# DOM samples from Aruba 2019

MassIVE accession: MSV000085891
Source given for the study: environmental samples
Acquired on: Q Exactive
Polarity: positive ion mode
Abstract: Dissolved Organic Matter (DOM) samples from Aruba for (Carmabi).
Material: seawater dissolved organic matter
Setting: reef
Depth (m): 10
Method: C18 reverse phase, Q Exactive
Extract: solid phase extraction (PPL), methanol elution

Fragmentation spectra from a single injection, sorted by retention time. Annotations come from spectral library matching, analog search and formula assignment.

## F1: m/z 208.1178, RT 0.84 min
strong (>30%): 88.0762 [C4H10NO+ loss of C4H8O4] 104.0710 [C4H10NO2+ loss of C4H8O3] 116.0708 [C5H10NO2+ loss of C3H8O3] 136.0618 148.0967 [C6H14NO3+ loss of C2H4O2] 208.1175 [precursor]
medium (5-30%): 79.0218 98.0604 [C5H8NO+ loss of C3H10O4] 99.0444 [C5H7O2+ loss of C3H11NO3] 112.0759 [C6H10NO+ loss of C2H8O4] 127.0754 [C7H11O2+ loss of CH7NO3] 130.0863 [C6H12NO2+ loss of C2H6O3] 142.0863 [C7H12NO2+ loss of CH6O3] 144.0655 [C6H10NO3+ loss of C2H8O2] 158.0812 [C7H12NO3+ loss of CH6O2] 172.0969 [C8H14NO3+ loss of 2 H2O] 173.0808 [C8H13O4+ loss of H2O + NH3] 190.1071 [C8H16NO4+ loss of H2O]
Call: Ion formula C8H18NO5+; adduct and structure open. (p = 0.99)

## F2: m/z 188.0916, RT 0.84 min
strong (>30%): 128.0707 [C6H10NO2+ loss of C2H4O2] 142.0863 [C7H12NO2+ loss of CH2O2] 188.0914 [precursor]
medium (5-30%): 82.0657 [C5H8N+ loss of C3H6O4] 84.0450 [C4H6NO+ loss of C4H8O3] 84.0813 [C5H10N+ loss of C3H4O4] 86.0970 [C5H12N+ loss of C3H2O4] 102.0917 [C5H12NO+ loss of C3H2O3] 111.0444 [C6H7O2+ loss of C2H7NO2] 114.0552 [C5H8NO2+ loss of C3H6O2] 126.0553 [C6H8NO2+ loss of C2H6O2] 129.1024 130.0863 [C6H12NO2+ loss of C2H2O2] 142.0500 [C6H8NO3+ loss of C2H6O] 170.0807 [C8H12NO3+ loss of H2O]
weak (<5%): 83.0498 [C5H7O+ loss of C3H7NO3] 110.0603 [C6H8NO+ loss of C2H6O3] 124.0759 [C7H10NO+ loss of CH2O2 + H2O]
Call: Ion C8H14NO4+, likely [M+H]+ of C8H13NO4; structure open. (p = 0.76)

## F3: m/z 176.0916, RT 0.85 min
strong (>30%): 88.0398 [C3H6NO2+ loss of C4H8O2] 104.0710 [C4H10NO2+ loss of C3H4O2] 130.0864 [C6H12NO2+ loss of CH2O2]
medium (5-30%): 84.0449 [C4H6NO+ loss of C3H8O3] 84.0814 [C5H10N+ loss of C2H4O4] 98.0605 [C5H8NO+ loss of C2H6O3] 102.0554 [C4H8NO2+ loss of C3H6O2] 102.0919 [C5H12NO+ loss of C2H2O3] 106.9923 112.0761 [C6H10NO+ loss of CH2O2 + H2O] 115.0617 116.0709 [C5H10NO2+ loss of C2H4O2] 125.0028 135.0034 144.0881 153.0138 158.0812 [C7H12NO3+ loss of H2O] 176.0919 [precursor]
Call: Ion C7H14NO4+, likely [M+H]+ of C7H13NO4; structure open. Class: Carboxylic acids and derivatives. (p = 0.95)

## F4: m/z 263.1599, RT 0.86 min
strong (>30%): 154.0862 [C8H12NO2+ loss of C3H11NO3] 172.0968 [C8H14NO3+ loss of C3H9NO2] 263.1604 [precursor]
medium (5-30%): 246.1339 [C11H20NO5+ loss of NH3]
weak (<5%): 82.0657 110.0605 118.0866 126.0912 216.9926 245.1276 245.1505 246.1116
Call: Ion C11H23N2O5+, likely [M+H]+ of C11H22N2O5; structure open. (p = 0.87)

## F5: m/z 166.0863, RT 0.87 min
strong (>30%): 148.0756 [C9H10NO+ loss of H2O] 166.0861 [precursor]
medium (5-30%): 120.0810 [C8H10N+ loss of CH2O2]
weak (<5%): 87.0446 [C4H7O2+ loss of C5H5N] 95.0494 100.0759 110.0602 121.0649 121.0887 124.0474 124.0757 131.0701 138.0550 [C7H8NO2+ loss of C2H4] 138.0911 148.0182 148.1119 151.0625
Call: Ion C9H12NO2+, likely [M+H]+ of C9H11NO2; structure open. (p = 0.87)

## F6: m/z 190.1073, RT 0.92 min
strong (>30%): 144.1019 [C7H14NO2+ loss of CH2O2]
medium (5-30%): 76.0399 [C2H6NO2+ loss of C6H10O2] 88.0398 [C3H6NO2+ loss of C5H10O2] 98.0968 [C6H12N+ loss of C2H4O4] 121.9664
weak (<5%): 98.0605 102.0552 112.0759 114.0915 126.0549 137.0596 140.0707 190.1070 [precursor]
Call: Ion formula C8H16NO4+; adduct and structure open. Class: Carboxylic acids and derivatives. (p = 1.00)

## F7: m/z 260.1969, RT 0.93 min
strong (>30%): 84.0813 [C5H10N+ loss of C7H16N2O3]
medium (5-30%): 86.0970 [C5H12N+ loss of C7H14N2O3] 116.0709 129.1024 [C6H13N2O+ loss of C6H13NO2] 130.0865 [C6H12NO2+ loss of C6H14N2O] 143.1179 147.0768 [C5H11N2O3+ loss of C7H15N] 147.1128 [C6H15N2O2+ loss of C6H11NO] 171.1126 228.1053 243.1699 [C12H23N2O3+ loss of NH3] 260.1974 [precursor]
weak (<5%): 86.0606 101.1077 [C5H13N2+ loss of C7H13NO3] 112.0758 206.1176 242.1016 242.1397
Call: Level 3: C12H25N3O3 | [M+H]+ | H-Lys-Leu-OH or isomer | CC(C)CC(NC(=O)C(N)CCCCN)C(=O)O Alternative with the same formula: Lysyl-Isoleucine (CCC(C)C(NC(=O)C(N)CCCCN)C(=O)O). Compound class: Carboxylic acids and derivatives.

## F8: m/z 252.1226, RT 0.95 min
strong (>30%): 252.1232 [precursor]
medium (5-30%): 136.0618 177.1148 [C11H15NO+•] 180.1016 [C10H14NO2+ loss of C3H4O2] 206.1167 234.1120 [C13H16NO3+ loss of H2O]
weak (<5%): 135.0680 [C8H9NO+•] 162.0912 [C10H12NO+ loss of C3H6O3] 176.1065 [C11H14NO+ loss of C2H4O3] 178.0861 [C10H12NO2+ loss of C3H6O2] 190.0860 [C11H12NO2+ loss of C2H6O2] 191.0673 192.1017 [C11H14NO2+ loss of C2H4O2] 192.1385 193.0969 206.0812 [C11H12NO3+ loss of C2H6O] 234.0755 234.1496
Call: Ion formula C13H18NO4+; adduct and structure open. (p = 1.00)

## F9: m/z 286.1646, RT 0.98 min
strong (>30%): 226.1437 [C12H20NO3+ loss of C2H4O2] 286.1648 [precursor]
weak (<5%): 87.0444 100.1122 222.0756 268.0802 268.1271 268.1554
Call: Ion formula C14H24NO5+; adduct and structure open. (p = 0.99)

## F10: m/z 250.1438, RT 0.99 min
strong (>30%): 100.1125 [C6H14N+ loss of C8H6O3] 250.1470 [precursor]
medium (5-30%): 83.0861 [C6H11+ loss of C8H9NO3]
weak (<5%): 104.0710 204.1015 232.0968
Call: Ion formula C14H20NO3+; adduct and structure open. (p = 0.99)

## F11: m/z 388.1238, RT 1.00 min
strong (>30%): 100.1124 289.0734 289.1049 307.0818 [C15H15O7+ loss of CH7NO3] 307.1179 317.1021 325.0924 [C15H17O8+ loss of CH5NO2] 335.0775 [C16H15O8+ loss of 2 H2O + NH3] 335.1114 353.0868 [C16H17O9+ loss of H2O + NH3] 353.1240 371.0933
medium (5-30%): 127.0392 [C6H7O3+] 217.0857 [C13H13O3+ loss of C3H9NO7] 243.1013 [C15H15O3+ loss of CH7NO7] 261.0754 [C14H13O5+ loss of C2H9NO5] 271.0959 279.0862 [C14H15O6+ loss of C2H7NO4]
Call: Ion formula C16H22NO10+; adduct and structure open. (p = 0.97)

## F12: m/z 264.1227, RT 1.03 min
strong (>30%): 264.1233 [precursor]
medium (5-30%): 100.1124 [C6H14N+ loss of C8H4O4] 144.0655 [C6H10NO3+ loss of C8H8O] 246.1118
weak (<5%): 83.0860 [C6H11+ loss of C8H7NO4] 124.0760 [C7H10NO+ loss of C7H8O3] 155.0702 [C8H11O3+ loss of C6H7NO] 160.1123 [C11H14N+ loss of C3H4O4] 190.0707 200.1070 [C13H14NO+ loss of CH2O2 + H2O] 201.0756 204.1018 [C12H14NO2+ loss of C2H4O2] 218.1177 [C13H16NO2+ loss of CH2O2] 220.1333 [C13H18NO2+ loss of CO2] 228.1027 [C14H14NO2+ loss of 2 H2O] 229.0706 246.0761 246.1504
Call: Ion formula C14H18NO4+; adduct and structure open. (p = 0.99)
